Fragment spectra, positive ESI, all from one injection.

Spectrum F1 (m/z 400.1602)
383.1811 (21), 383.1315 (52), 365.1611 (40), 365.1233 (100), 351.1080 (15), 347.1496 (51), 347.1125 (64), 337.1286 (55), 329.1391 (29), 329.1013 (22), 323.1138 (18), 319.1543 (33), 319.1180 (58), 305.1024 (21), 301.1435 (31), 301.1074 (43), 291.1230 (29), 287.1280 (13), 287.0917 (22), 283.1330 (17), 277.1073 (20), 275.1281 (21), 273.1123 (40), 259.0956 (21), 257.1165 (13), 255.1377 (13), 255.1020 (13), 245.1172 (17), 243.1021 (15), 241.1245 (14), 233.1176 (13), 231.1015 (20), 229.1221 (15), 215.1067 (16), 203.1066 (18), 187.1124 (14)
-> Likely formula C18H22O9 ([M+NH4]+, ion C18H26NO9+). tR 4.2 min.
Peaks: 187.1124 = C13H15O+; 203.1066 = C13H15O2+; 215.1067 = C14H15O2+; 229.1221 = C15H17O2+; 231.1015 = C14H15O3+; 233.1176 = C14H17O3+; 243.1021 = C15H15O3+; 245.1172 = C15H17O3+; 255.1020 = C16H15O3+; 255.1377 = C17H19O2+; 257.1165 = C16H17O3+; 273.1123 = C16H17O4+; 275.1281 = C16H19O4+; 277.1073 = C15H17O5+; 287.0917 = C16H15O5+; 287.1280 = C17H19O4+; 291.1230 = C16H19O5+; 301.1074 = C17H17O5+ loss of CH9NO4; 305.1024 = C16H17O6+ loss of C2H9NO3; 319.1180 = C17H19O6+ loss of CH7NO3; 323.1138 = C16H19O7+ loss of C2H7NO2; 329.1013 = C18H17O6+ loss of H9NO3; 337.1286 = C17H21O7+ loss of CH5NO2; 347.1125 = C18H19O7+ loss of 2 H2O + NH3; 351.1080 = C17H19O8+ loss of CH7NO; 365.1233 = C18H21O8+ loss of H2O + NH3

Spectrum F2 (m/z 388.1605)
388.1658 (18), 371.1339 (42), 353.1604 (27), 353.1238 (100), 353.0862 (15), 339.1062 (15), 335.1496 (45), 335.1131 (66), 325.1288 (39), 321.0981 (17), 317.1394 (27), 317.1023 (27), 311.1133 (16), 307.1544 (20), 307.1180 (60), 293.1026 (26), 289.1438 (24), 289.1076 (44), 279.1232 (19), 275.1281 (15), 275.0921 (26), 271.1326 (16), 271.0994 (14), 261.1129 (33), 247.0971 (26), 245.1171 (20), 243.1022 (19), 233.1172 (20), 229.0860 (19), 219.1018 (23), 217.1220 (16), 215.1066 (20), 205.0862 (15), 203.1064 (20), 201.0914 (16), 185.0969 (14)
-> Likely formula C17H22O9 ([M+NH4]+, ion C17H26NO9+). Likely class: Prenol lipids. tR 4.2 min.
Peaks: 185.0969 = C13H13O+; 201.0914 = C13H13O2+; 203.1064 = C13H15O2+; 205.0862 = C12H13O3+; 215.1066 = C14H15O2+; 217.1220 = C14H17O2+; 219.1018 = C13H15O3+; 229.0860 = C14H13O3+; 233.1172 = C14H17O3+; 243.1022 = C15H15O3+; 245.1171 = C15H17O3+; 247.0971 = C14H15O4+; 261.1129 = C15H17O4+; 275.0921 = C15H15O5+; 275.1281 = C16H19O4+; 279.1232 = C15H19O5+; 289.1076 = C16H17O5+ loss of CH9NO4; 293.1026 = C15H17O6+ loss of C2H9NO3; 307.1180 = C16H19O6+ loss of CH7NO3; 311.1133 = C15H19O7+ loss of C2H7NO2; 317.1023 = C17H17O6+ loss of H9NO3; 321.0981 = C16H17O7+ loss of CH9NO2; 325.1288 = C16H21O7+ loss of CH5NO2; 335.1131 = C17H19O7+ loss of 2 H2O + NH3; 353.1238 = C17H21O8+ loss of H2O + NH3; 371.1339 = C17H23O9+ loss of NH3

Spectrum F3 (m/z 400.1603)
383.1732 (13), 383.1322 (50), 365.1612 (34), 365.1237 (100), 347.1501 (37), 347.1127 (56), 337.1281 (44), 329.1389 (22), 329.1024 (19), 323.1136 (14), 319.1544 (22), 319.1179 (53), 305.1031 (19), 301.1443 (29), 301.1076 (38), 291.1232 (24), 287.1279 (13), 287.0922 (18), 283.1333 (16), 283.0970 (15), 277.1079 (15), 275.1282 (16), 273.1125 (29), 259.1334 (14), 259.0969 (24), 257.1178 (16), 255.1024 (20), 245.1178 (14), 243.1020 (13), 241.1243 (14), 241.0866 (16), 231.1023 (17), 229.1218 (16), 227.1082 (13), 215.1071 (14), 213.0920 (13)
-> Likely formula C18H22O9 ([M+NH4]+, ion C18H26NO9+). tR 4.1 min.
Peaks: 213.0920 = C14H13O2+; 215.1071 = C14H15O2+; 229.1218 = C15H17O2+; 231.1023 = C14H15O3+; 241.0866 = C15H13O3+; 243.1020 = C15H15O3+; 245.1178 = C15H17O3+; 255.1024 = C16H15O3+; 257.1178 = C16H17O3+; 259.0969 = C15H15O4+; 259.1334 = C16H19O3+; 273.1125 = C16H17O4+; 275.1282 = C16H19O4+; 277.1079 = C15H17O5+; 283.0970 = C17H15O4+; 287.0922 = C16H15O5+; 287.1279 = C17H19O4+; 291.1232 = C16H19O5+; 301.1076 = C17H17O5+ loss of CH9NO4; 305.1031 = C16H17O6+ loss of C2H9NO3; 319.1179 = C17H19O6+ loss of CH7NO3; 323.1136 = C16H19O7+ loss of C2H7NO2; 329.1024 = C18H17O6+ loss of H9NO3; 337.1281 = C17H21O7+ loss of CH5NO2; 347.1127 = C18H19O7+ loss of 2 H2O + NH3; 365.1237 = C18H21O8+ loss of H2O + NH3

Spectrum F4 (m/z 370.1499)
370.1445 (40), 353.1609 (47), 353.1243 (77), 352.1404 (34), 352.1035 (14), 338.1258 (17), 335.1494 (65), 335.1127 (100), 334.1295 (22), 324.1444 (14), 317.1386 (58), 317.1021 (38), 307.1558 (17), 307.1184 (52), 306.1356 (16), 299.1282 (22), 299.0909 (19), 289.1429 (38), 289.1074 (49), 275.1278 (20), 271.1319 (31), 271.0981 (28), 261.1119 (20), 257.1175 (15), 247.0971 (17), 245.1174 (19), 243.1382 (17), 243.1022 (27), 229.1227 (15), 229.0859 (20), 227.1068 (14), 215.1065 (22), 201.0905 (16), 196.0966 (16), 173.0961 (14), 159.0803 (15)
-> Composition C17H24NO8+; not identified further. tR 4.0 min.
Peaks: 159.0803 = C11H11O+; 173.0961 = C12H13O+; 196.0966 = C10H14NO3+; 201.0905 = C13H13O2+; 215.1065 = C14H15O2+; 227.1068 = C15H15O2+; 229.0859 = C14H13O3+; 229.1227 = C15H17O2+; 243.1022 = C15H15O3+; 243.1382 = C16H19O2+; 245.1174 = C15H17O3+; 247.0971 = C14H15O4+; 257.1175 = C16H17O3+; 261.1119 = C15H17O4+; 275.1278 = C16H19O4+ loss of CH5NO4; 289.1074 = C16H17O5+ loss of CH7NO3; 299.0909 = C17H15O5+ loss of H9NO3; 307.1184 = C16H19O6+ loss of CH5NO2; 317.1021 = C17H17O6+ loss of 2 H2O + NH3; 324.1444 = C16H22NO6+ loss of CH2O2; 334.1295 = C17H20NO6+ loss of 2 H2O; 335.1127 = C17H19O7+ loss of H2O + NH3; 352.1404 = C17H22NO7+ loss of H2O; 353.1243 = C17H21O8+ loss of NH3

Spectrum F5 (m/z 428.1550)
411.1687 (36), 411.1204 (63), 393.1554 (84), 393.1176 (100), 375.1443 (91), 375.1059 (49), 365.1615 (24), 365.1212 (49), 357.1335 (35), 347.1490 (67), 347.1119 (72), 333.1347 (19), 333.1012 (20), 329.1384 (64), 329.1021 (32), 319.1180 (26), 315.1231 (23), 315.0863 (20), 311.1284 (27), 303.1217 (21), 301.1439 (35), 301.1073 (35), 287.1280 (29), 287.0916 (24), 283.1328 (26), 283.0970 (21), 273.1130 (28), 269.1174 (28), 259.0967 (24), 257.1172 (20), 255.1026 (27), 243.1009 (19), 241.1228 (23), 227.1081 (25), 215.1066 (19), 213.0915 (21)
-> Likely formula C19H22O10 ([M+NH4]+, ion C19H26NO10+). tR 4.2 min.
Peaks: 213.0915 = C14H13O2+; 215.1066 = C14H15O2+; 241.1228 = C16H17O2+; 243.1009 = C15H15O3+; 255.1026 = C16H15O3+; 257.1172 = C16H17O3+; 259.0967 = C15H15O4+; 269.1174 = C17H17O3+; 273.1130 = C16H17O4+; 283.0970 = C17H15O4+; 283.1328 = C18H19O3+; 287.0916 = C16H15O5+; 287.1280 = C17H19O4+; 301.1073 = C17H17O5+; 301.1439 = C18H21O4+; 315.0863 = C17H15O6+; 315.1231 = C18H19O5+; 319.1180 = C17H19O6+; 329.1021 = C18H17O6+ loss of CH9NO4; 333.1347 = C18H21O6+ loss of CH5NO4; 347.1119 = C18H19O7+ loss of CH7NO3; 393.1176 = C19H21O9+ loss of H2O + NH3

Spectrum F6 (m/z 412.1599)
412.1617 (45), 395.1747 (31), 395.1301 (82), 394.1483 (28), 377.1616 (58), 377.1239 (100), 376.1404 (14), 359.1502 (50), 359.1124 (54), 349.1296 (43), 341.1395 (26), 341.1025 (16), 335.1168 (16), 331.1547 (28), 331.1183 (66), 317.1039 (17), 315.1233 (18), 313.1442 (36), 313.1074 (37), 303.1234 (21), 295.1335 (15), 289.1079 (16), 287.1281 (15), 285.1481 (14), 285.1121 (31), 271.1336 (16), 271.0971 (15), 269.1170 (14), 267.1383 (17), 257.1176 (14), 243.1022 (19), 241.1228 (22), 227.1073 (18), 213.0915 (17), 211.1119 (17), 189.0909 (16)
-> Likely formula C19H22O9 ([M+NH4]+, ion C19H26NO9+). tR 4.1 min.
Peaks: 189.0909 = C12H13O2+; 211.1119 = C15H15O+; 213.0915 = C14H13O2+; 227.1073 = C15H15O2+; 241.1228 = C16H17O2+; 243.1022 = C15H15O3+; 257.1176 = C16H17O3+; 267.1383 = C18H19O2+; 269.1170 = C17H17O3+; 271.0971 = C16H15O4+; 271.1336 = C17H19O3+; 285.1121 = C17H17O4+; 285.1481 = C18H21O3+; 287.1281 = C17H19O4+; 289.1079 = C16H17O5+; 303.1234 = C17H19O5+; 313.1074 = C18H17O5+ loss of CH9NO4; 315.1233 = C18H19O5+ loss of CH7NO4; 331.1183 = C18H19O6+ loss of CH7NO3; 341.1025 = C19H17O6+ loss of H9NO3; 349.1296 = C18H21O7+ loss of CH5NO2; 359.1124 = C19H19O7+ loss of 2 H2O + NH3; 376.1404 = C19H22NO7+ loss of 2 H2O; 377.1239 = C19H21O8+ loss of H2O + NH3; 412.1617 = C19H26NO9+ (precursor)

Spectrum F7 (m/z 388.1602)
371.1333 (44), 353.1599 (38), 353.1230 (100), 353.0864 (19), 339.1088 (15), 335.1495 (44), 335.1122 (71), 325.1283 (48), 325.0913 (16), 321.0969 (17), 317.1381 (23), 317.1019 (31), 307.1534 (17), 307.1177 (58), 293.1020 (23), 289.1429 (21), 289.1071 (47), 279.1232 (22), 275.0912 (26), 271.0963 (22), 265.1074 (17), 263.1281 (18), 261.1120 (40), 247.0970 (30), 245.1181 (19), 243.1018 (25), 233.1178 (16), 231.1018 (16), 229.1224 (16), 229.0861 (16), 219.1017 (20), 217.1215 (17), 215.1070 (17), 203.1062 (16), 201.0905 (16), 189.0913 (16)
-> Likely formula C17H22O9 ([M+NH4]+, ion C17H26NO9+). Likely class: Prenol lipids. tR 4.0 min.
Peaks: 189.0913 = C12H13O2+; 201.0905 = C13H13O2+; 203.1062 = C13H15O2+; 215.1070 = C14H15O2+; 219.1017 = C13H15O3+; 229.0861 = C14H13O3+; 229.1224 = C15H17O2+; 231.1018 = C14H15O3+; 233.1178 = C14H17O3+; 243.1018 = C15H15O3+; 245.1181 = C15H17O3+; 247.0970 = C14H15O4+; 261.1120 = C15H17O4+; 263.1281 = C15H19O4+; 265.1074 = C14H17O5+; 271.0963 = C16H15O4+; 275.0912 = C15H15O5+; 279.1232 = C15H19O5+; 289.1071 = C16H17O5+ loss of CH9NO4; 293.1020 = C15H17O6+ loss of C2H9NO3; 307.1177 = C16H19O6+ loss of CH7NO3; 317.1019 = C17H17O6+ loss of H9NO3; 321.0969 = C16H17O7+ loss of CH9NO2; 325.0913 = C15H17O8+ loss of C2H9NO; 325.1283 = C16H21O7+ loss of CH5NO2; 335.1122 = C17H19O7+ loss of 2 H2O + NH3; 339.1088 = C16H19O8+ loss of CH7NO; 353.1230 = C17H21O8+ loss of H2O + NH3; 371.1333 = C17H23O9+ loss of NH3

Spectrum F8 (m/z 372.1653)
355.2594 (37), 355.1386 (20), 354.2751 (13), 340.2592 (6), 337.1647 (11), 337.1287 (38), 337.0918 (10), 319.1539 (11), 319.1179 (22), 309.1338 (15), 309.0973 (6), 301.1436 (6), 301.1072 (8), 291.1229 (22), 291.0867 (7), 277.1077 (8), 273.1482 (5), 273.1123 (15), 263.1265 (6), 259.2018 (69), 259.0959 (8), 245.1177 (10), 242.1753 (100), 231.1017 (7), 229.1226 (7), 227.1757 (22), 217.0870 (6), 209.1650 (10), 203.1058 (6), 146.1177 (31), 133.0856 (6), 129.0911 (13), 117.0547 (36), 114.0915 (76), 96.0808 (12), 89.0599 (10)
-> Composition C17H26NO8+; not identified further. tR 4.2 min.
Peaks: 89.0599 = C4H9O2+; 117.0547 = C5H9O3+; 129.0911 = C7H13O2+; 133.0856 = C6H13O3+; 229.1226 = C15H17O2+; 231.1017 = C14H15O3+; 242.1753 = C13H24NO3+; 245.1177 = C15H17O3+; 259.0959 = C15H15O4+; 273.1123 = C16H17O4+ loss of CH9NO4; 277.1077 = C15H17O5+ loss of C2H9NO3; 291.0867 = C15H15O6+ loss of C2H11NO2; 291.1229 = C16H19O5+ loss of CH7NO3; 301.1072 = C17H17O5+ loss of H9NO3; 309.0973 = C15H17O7+ loss of C2H9NO; 309.1338 = C16H21O6+ loss of CH5NO2; 319.1179 = C17H19O6+ loss of 2 H2O + NH3; 337.1287 = C17H21O7+ loss of H2O + NH3; 355.1386 = C17H23O8+ loss of NH3

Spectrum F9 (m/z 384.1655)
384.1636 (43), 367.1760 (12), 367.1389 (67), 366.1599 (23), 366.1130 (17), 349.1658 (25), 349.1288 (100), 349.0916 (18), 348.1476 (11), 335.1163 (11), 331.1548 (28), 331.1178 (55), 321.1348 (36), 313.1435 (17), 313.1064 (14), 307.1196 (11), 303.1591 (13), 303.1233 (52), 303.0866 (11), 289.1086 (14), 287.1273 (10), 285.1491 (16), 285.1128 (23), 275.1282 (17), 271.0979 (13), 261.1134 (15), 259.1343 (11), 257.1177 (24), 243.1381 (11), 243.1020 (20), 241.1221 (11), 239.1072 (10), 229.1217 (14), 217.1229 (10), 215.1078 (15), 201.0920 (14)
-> Likely formula C18H22O8 ([M+NH4]+, ion C18H26NO8+). tR 4.2 min.
Peaks: 201.0920 = C13H13O2+; 215.1078 = C14H15O2+; 217.1229 = C14H17O2+; 229.1217 = C15H17O2+; 239.1072 = C16H15O2+; 241.1221 = C16H17O2+; 243.1020 = C15H15O3+; 243.1381 = C16H19O2+; 257.1177 = C16H17O3+; 261.1134 = C15H17O4+; 275.1282 = C16H19O4+; 285.1128 = C17H17O4+ loss of CH9NO4; 287.1273 = C17H19O4+ loss of CH7NO4; 303.0866 = C16H15O6+ loss of C2H11NO2; 303.1233 = C17H19O5+ loss of CH7NO3; 313.1064 = C18H17O5+ loss of H9NO3; 321.1348 = C17H21O6+ loss of CH5NO2; 331.1178 = C18H19O6+ loss of 2 H2O + NH3; 349.1288 = C18H21O7+ loss of H2O + NH3; 367.1389 = C18H23O8+ loss of NH3; 384.1636 = C18H26NO8+ (precursor)

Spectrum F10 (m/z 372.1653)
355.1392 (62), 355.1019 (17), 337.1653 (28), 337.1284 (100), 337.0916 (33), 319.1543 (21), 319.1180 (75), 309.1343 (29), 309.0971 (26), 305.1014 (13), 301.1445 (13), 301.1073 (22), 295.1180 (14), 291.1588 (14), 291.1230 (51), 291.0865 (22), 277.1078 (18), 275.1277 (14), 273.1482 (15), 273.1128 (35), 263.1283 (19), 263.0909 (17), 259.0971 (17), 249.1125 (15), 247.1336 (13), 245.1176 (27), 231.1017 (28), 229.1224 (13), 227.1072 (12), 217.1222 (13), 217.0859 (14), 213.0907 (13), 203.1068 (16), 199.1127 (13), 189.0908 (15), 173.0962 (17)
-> Likely formula C17H22O8 ([M+NH4]+, ion C17H26NO8+). tR 4.1 min.
Peaks: 173.0962 = C12H13O+; 189.0908 = C12H13O2+; 199.1127 = C14H15O+; 203.1068 = C13H15O2+; 213.0907 = C14H13O2+; 217.1222 = C14H17O2+; 227.1072 = C15H15O2+; 229.1224 = C15H17O2+; 231.1017 = C14H15O3+; 245.1176 = C15H17O3+; 247.1336 = C15H19O3+; 249.1125 = C14H17O4+; 259.0971 = C15H15O4+; 263.0909 = C14H15O5+; 263.1283 = C15H19O4+; 273.1128 = C16H17O4+ loss of CH9NO4; 275.1277 = C16H19O4+ loss of CH7NO4; 277.1078 = C15H17O5+ loss of C2H9NO3; 291.0865 = C15H15O6+ loss of C2H11NO2; 291.1230 = C16H19O5+ loss of CH7NO3; 295.1180 = C15H19O6+ loss of C2H7NO2; 301.1073 = C17H17O5+ loss of H9NO3; 305.1014 = C16H17O6+ loss of CH9NO2; 309.0971 = C15H17O7+ loss of C2H9NO; 309.1343 = C16H21O6+ loss of CH5NO2; 319.1180 = C17H19O6+ loss of 2 H2O + NH3; 337.1284 = C17H21O7+ loss of H2O + NH3; 355.1392 = C17H23O8+ loss of NH3

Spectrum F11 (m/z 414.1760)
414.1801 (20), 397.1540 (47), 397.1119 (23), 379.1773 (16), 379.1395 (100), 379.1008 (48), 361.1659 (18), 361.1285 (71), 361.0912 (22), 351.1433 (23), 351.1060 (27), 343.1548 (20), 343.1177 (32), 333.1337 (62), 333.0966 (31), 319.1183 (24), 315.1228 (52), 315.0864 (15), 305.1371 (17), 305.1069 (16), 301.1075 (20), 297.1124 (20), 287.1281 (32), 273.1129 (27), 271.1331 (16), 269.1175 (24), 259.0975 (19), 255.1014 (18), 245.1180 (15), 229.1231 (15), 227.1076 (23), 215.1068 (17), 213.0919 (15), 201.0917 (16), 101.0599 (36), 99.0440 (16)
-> Likely formula C19H24O9 ([M+NH4]+, ion C19H28NO9+). tR 4.0 min.
Peaks: 99.0440 = C5H7O2+; 101.0599 = C5H9O2+; 201.0917 = C13H13O2+; 213.0919 = C14H13O2+; 215.1068 = C14H15O2+; 227.1076 = C15H15O2+; 229.1231 = C15H17O2+; 245.1180 = C15H17O3+; 255.1014 = C16H15O3+; 269.1175 = C17H17O3+; 271.1331 = C17H19O3+; 273.1129 = C16H17O4+; 287.1281 = C17H19O4+; 297.1124 = C18H17O4+; 301.1075 = C17H17O5+; 315.0864 = C17H15O6+ loss of C2H13NO3; 315.1228 = C18H19O5+ loss of CH9NO4; 319.1183 = C17H19O6+ loss of C2H9NO3; 333.0966 = C17H17O7+ loss of C2H11NO2; 333.1337 = C18H21O6+ loss of CH7NO3; 343.1177 = C19H19O6+ loss of H9NO3; 351.1433 = C18H23O7+ loss of CH5NO2; 361.1285 = C19H21O7+ loss of 2 H2O + NH3; 379.1395 = C19H23O8+ loss of H2O + NH3; 414.1801 = C19H28NO9+ (precursor)

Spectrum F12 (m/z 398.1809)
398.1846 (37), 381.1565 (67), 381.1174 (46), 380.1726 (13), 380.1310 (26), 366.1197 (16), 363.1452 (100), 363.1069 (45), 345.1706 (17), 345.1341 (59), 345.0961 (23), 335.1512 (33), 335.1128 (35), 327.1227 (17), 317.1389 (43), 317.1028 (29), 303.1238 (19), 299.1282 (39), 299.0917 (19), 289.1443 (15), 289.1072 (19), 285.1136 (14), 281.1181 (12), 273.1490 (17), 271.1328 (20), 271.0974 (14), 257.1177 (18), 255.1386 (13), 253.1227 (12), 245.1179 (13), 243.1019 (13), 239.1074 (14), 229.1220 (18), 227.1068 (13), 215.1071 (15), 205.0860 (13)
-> Likely formula C19H24O8 ([M+NH4]+, ion C19H28NO8+). tR 4.2 min.
Peaks: 205.0860 = C12H13O3+; 215.1071 = C14H15O2+; 229.1220 = C15H17O2+; 239.1074 = C16H15O2+; 245.1179 = C15H17O3+; 253.1227 = C17H17O2+; 255.1386 = C17H19O2+; 257.1177 = C16H17O3+; 271.0974 = C16H15O4+; 271.1328 = C17H19O3+; 273.1490 = C17H21O3+; 281.1181 = C18H17O3+; 289.1072 = C16H17O5+; 289.1443 = C17H21O4+; 299.0917 = C17H15O5+ loss of C2H13NO3; 299.1282 = C18H19O4+ loss of CH9NO4; 303.1238 = C17H19O5+ loss of C2H9NO3; 317.1028 = C17H17O6+ loss of C2H11NO2; 317.1389 = C18H21O5+ loss of CH7NO3; 327.1227 = C19H19O5+ loss of H9NO3; 335.1128 = C17H19O7+ loss of C2H9NO; 345.1341 = C19H21O6+ loss of 2 H2O + NH3; 363.1452 = C19H23O7+ loss of H2O + NH3; 398.1846 = C19H28NO8+ (precursor)

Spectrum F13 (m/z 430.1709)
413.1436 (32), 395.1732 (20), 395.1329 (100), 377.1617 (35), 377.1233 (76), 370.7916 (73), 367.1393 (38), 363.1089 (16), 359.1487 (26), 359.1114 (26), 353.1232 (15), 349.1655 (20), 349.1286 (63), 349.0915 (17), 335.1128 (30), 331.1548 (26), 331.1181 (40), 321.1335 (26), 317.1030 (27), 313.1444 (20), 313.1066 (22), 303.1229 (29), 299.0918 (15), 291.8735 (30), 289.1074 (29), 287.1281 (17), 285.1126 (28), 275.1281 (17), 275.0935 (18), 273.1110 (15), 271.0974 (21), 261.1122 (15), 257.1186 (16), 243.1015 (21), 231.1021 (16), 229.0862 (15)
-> Likely formula C19H24O10 ([M+NH4]+, ion C19H28NO10+). tR 4.2 min.
Peaks: 229.0862 = C14H13O3+; 231.1021 = C14H15O3+; 261.1122 = C15H17O4+; 271.0974 = C16H15O4+; 275.1281 = C16H19O4+; 285.1126 = C17H17O4+; 287.1281 = C17H19O4+; 289.1074 = C16H17O5+; 299.0918 = C17H15O5+; 303.1229 = C17H19O5+; 313.1066 = C18H17O5+; 317.1030 = C17H17O6+; 321.1335 = C17H21O6+; 331.1181 = C18H19O6+ loss of CH9NO4; 335.1128 = C17H19O7+ loss of C2H9NO3; 349.0915 = C17H17O8+ loss of C2H11NO2; 349.1286 = C18H21O7+ loss of CH7NO3; 353.1232 = C17H21O8+ loss of C2H7NO2; 363.1089 = C18H19O8+ loss of CH9NO2; 367.1393 = C18H23O8+ loss of CH5NO2; 377.1233 = C19H21O8+ loss of 2 H2O + NH3; 395.1329 = C19H23O9+ loss of H2O + NH3; 413.1436 = C19H25O10+ loss of NH3

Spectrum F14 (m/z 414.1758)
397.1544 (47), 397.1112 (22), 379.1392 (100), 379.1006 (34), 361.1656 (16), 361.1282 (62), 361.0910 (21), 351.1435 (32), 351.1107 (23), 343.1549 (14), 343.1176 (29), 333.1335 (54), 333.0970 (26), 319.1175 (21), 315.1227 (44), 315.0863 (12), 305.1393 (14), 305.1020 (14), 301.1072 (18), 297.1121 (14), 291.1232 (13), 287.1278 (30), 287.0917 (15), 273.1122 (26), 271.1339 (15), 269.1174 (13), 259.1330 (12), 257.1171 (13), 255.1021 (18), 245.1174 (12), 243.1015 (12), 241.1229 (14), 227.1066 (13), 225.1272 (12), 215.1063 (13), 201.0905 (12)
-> Likely formula C19H24O9 ([M+NH4]+, ion C19H28NO9+). tR 4.1 min.
Peaks: 201.0905 = C13H13O2+; 215.1063 = C14H15O2+; 225.1272 = C16H17O+; 227.1066 = C15H15O2+; 241.1229 = C16H17O2+; 245.1174 = C15H17O3+; 255.1021 = C16H15O3+; 257.1171 = C16H17O3+; 259.1330 = C16H19O3+; 269.1174 = C17H17O3+; 271.1339 = C17H19O3+; 273.1122 = C16H17O4+; 287.0917 = C16H15O5+; 287.1278 = C17H19O4+; 291.1232 = C16H19O5+; 297.1121 = C18H17O4+; 301.1072 = C17H17O5+; 305.1020 = C16H17O6+; 305.1393 = C17H21O5+; 315.0863 = C17H15O6+ loss of C2H13NO3; 315.1227 = C18H19O5+ loss of CH9NO4; 319.1175 = C17H19O6+ loss of C2H9NO3; 333.0970 = C17H17O7+ loss of C2H11NO2; 333.1335 = C18H21O6+ loss of CH7NO3; 343.1176 = C19H19O6+ loss of H9NO3; 351.1435 = C18H23O7+ loss of CH5NO2; 361.1282 = C19H21O7+ loss of 2 H2O + NH3; 379.1392 = C19H23O8+ loss of H2O + NH3

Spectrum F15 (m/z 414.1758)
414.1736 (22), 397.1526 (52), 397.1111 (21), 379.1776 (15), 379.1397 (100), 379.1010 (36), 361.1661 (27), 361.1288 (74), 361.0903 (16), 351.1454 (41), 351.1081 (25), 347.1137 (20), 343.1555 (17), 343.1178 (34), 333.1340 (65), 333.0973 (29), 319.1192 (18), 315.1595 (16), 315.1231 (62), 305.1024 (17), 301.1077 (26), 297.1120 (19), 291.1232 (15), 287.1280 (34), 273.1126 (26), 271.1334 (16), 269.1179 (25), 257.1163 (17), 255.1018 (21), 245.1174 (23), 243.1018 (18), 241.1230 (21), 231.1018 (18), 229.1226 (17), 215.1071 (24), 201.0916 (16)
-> Likely formula C19H24O9 ([M+NH4]+, ion C19H28NO9+). tR 4.2 min.
Peaks: 201.0916 = C13H13O2+; 215.1071 = C14H15O2+; 229.1226 = C15H17O2+; 231.1018 = C14H15O3+; 241.1230 = C16H17O2+; 245.1174 = C15H17O3+; 255.1018 = C16H15O3+; 269.1179 = C17H17O3+; 271.1334 = C17H19O3+; 273.1126 = C16H17O4+; 287.1280 = C17H19O4+; 291.1232 = C16H19O5+; 297.1120 = C18H17O4+; 301.1077 = C17H17O5+; 305.1024 = C16H17O6+; 315.1231 = C18H19O5+ loss of CH9NO4; 319.1192 = C17H19O6+ loss of C2H9NO3; 333.0973 = C17H17O7+ loss of C2H11NO2; 333.1340 = C18H21O6+ loss of CH7NO3; 343.1178 = C19H19O6+ loss of H9NO3; 347.1137 = C18H19O7+ loss of CH9NO2; 351.1081 = C17H19O8+ loss of C2H9NO; 351.1454 = C18H23O7+ loss of CH5NO2; 361.1288 = C19H21O7+ loss of 2 H2O + NH3; 379.1397 = C19H23O8+ loss of H2O + NH3; 414.1736 = C19H28NO9+ (precursor)

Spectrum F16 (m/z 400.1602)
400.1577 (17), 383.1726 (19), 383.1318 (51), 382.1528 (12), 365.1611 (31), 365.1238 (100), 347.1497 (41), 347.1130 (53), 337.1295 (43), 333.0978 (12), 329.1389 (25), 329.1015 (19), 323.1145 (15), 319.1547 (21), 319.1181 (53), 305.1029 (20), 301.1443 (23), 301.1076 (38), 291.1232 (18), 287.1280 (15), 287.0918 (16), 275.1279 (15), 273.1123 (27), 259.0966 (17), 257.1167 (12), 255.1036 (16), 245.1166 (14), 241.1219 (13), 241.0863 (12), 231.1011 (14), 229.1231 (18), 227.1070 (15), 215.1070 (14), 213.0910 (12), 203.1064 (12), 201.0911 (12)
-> Likely formula C18H22O9 ([M+NH4]+, ion C18H26NO9+). tR 4.0 min.
Peaks: 201.0911 = C13H13O2+; 203.1064 = C13H15O2+; 213.0910 = C14H13O2+; 215.1070 = C14H15O2+; 227.1070 = C15H15O2+; 229.1231 = C15H17O2+; 231.1011 = C14H15O3+; 241.0863 = C15H13O3+; 241.1219 = C16H17O2+; 245.1166 = C15H17O3+; 257.1167 = C16H17O3+; 259.0966 = C15H15O4+; 273.1123 = C16H17O4+; 275.1279 = C16H19O4+; 287.0918 = C16H15O5+; 287.1280 = C17H19O4+; 291.1232 = C16H19O5+; 301.1076 = C17H17O5+ loss of CH9NO4; 305.1029 = C16H17O6+ loss of C2H9NO3; 319.1181 = C17H19O6+ loss of CH7NO3; 329.1015 = C18H17O6+ loss of H9NO3; 333.0978 = C17H17O7+ loss of CH9NO2; 337.1295 = C17H21O7+ loss of CH5NO2; 347.1130 = C18H19O7+ loss of 2 H2O + NH3; 365.1238 = C18H21O8+ loss of H2O + NH3; 400.1577 = C18H26NO9+ (precursor)

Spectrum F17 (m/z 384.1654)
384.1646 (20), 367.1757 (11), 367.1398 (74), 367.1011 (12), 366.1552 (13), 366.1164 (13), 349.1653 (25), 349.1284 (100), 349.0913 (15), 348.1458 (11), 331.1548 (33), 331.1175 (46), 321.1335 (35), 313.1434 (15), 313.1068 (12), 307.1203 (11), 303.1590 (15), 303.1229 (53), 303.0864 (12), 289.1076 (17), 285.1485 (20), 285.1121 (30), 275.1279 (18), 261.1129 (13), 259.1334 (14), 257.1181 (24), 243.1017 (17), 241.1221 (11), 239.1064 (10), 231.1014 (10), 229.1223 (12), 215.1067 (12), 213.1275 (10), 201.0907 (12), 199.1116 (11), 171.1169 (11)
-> Likely formula C18H22O8 ([M+NH4]+, ion C18H26NO8+). tR 4.3 min.
Peaks: 171.1169 = C13H15+; 199.1116 = C14H15O+; 201.0907 = C13H13O2+; 213.1275 = C15H17O+; 215.1067 = C14H15O2+; 229.1223 = C15H17O2+; 231.1014 = C14H15O3+; 239.1064 = C16H15O2+; 241.1221 = C16H17O2+; 243.1017 = C15H15O3+; 257.1181 = C16H17O3+; 259.1334 = C16H19O3+; 261.1129 = C15H17O4+; 275.1279 = C16H19O4+; 285.1121 = C17H17O4+ loss of CH9NO4; 289.1076 = C16H17O5+ loss of C2H9NO3; 303.0864 = C16H15O6+ loss of C2H11NO2; 303.1229 = C17H19O5+ loss of CH7NO3; 313.1068 = C18H17O5+ loss of H9NO3; 321.1335 = C17H21O6+ loss of CH5NO2; 331.1175 = C18H19O6+ loss of 2 H2O + NH3; 348.1458 = C18H22NO6+ loss of 2 H2O; 349.1284 = C18H21O7+ loss of H2O + NH3; 366.1552 = C18H24NO7+ loss of H2O; 367.1398 = C18H23O8+ loss of NH3; 384.1646 = C18H26NO8+ (precursor)

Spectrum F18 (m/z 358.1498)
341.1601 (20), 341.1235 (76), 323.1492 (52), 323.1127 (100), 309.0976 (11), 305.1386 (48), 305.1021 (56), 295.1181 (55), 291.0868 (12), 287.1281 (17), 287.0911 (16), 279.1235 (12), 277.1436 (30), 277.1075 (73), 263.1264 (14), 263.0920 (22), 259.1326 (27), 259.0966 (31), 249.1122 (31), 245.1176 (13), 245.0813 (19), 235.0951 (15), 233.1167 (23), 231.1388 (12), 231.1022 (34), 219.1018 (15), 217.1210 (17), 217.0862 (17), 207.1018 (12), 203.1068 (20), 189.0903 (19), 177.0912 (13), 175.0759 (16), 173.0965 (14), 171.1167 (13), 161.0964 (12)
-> Composition C16H24NO8+; not identified further. tR 4.3 min.
Peaks: 161.0964 = C11H13O+; 171.1167 = C13H15+; 173.0965 = C12H13O+; 175.0759 = C11H11O2+; 177.0912 = C11H13O2+; 189.0903 = C12H13O2+; 203.1068 = C13H15O2+; 207.1018 = C12H15O3+; 217.0862 = C13H13O3+; 219.1018 = C13H15O3+; 231.1022 = C14H15O3+; 231.1388 = C15H19O2+; 233.1167 = C14H17O3+; 245.0813 = C14H13O4+; 245.1176 = C15H17O3+; 249.1122 = C14H17O4+; 259.0966 = C15H15O4+ loss of CH9NO4; 263.0920 = C14H15O5+ loss of C2H9NO3; 277.1075 = C15H17O5+ loss of CH7NO3; 279.1235 = C15H19O5+ loss of CH5NO3; 287.0911 = C16H15O5+ loss of H9NO3; 291.0868 = C15H15O6+ loss of CH9NO2; 295.1181 = C15H19O6+ loss of CH5NO2; 305.1021 = C16H17O6+ loss of 2 H2O + NH3; 309.0976 = C15H17O7+ loss of CH7NO; 323.1127 = C16H19O7+ loss of H2O + NH3; 341.1235 = C16H21O8+ loss of NH3

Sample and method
Source given for the study: environmental samples
MS platform: Q Exactive
This injection: setting: coral reef; material: reef water dissolved organic matter
Title: Moorea2021 Diel PearlJam Recharge
Repository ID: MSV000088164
